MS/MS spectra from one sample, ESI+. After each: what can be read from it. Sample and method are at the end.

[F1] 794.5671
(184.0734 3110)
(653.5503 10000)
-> Composition C45H81NO8P+; not identified further. Confidence 0.91. Retention time: 7.0 min.

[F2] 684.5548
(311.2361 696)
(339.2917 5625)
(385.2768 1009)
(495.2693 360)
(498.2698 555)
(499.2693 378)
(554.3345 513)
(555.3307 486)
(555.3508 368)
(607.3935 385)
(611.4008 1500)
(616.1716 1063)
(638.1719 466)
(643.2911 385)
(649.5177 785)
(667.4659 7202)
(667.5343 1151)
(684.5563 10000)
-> Level 4: C43H74NO5+. Retention time: 7.6 min.

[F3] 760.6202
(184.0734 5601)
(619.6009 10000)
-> Main product ions: 619.6009 C41H79O3+, 184.0734 C5H15NO4P+. Composition C43H87NO7P+; not identified further. Confidence 0.96. Retention time: 8.4 min.

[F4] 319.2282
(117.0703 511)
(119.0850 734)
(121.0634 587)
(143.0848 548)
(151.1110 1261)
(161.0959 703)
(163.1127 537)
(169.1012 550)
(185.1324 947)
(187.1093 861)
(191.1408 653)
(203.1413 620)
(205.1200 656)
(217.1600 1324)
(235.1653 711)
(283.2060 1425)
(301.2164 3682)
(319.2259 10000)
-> Composition C20H31O3+; not identified further. Confidence 1.00. Retention time: 9.4 min.

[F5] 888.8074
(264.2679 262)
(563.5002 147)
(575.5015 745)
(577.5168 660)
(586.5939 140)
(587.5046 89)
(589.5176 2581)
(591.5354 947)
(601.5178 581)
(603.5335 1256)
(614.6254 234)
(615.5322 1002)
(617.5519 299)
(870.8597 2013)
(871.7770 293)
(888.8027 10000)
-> Main product ions: 615.5322 C40H71O4+, 603.5335 C39H71O4+, 591.5354 C38H71O4+, 589.5176 C38H69O4+. C56H106NO6+; most likely C56H102O6 as [M+NH4]+. No structure assigned. Class: Glycerolipids. Confidence 0.96. Retention time: 10.6 min.

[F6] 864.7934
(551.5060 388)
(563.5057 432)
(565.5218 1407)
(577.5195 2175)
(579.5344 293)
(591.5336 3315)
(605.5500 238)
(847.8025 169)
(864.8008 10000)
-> C54H106NO6+; most likely C54H102O6 as [M+NH4]+. No structure assigned. Confidence 1.00. Retention time: 10.8 min.

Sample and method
Sample origin: Mus musculus
Sample metadata: treatment: control diet; material: plasma; strain: C57BL/6; time: 16 weeks of age
Title: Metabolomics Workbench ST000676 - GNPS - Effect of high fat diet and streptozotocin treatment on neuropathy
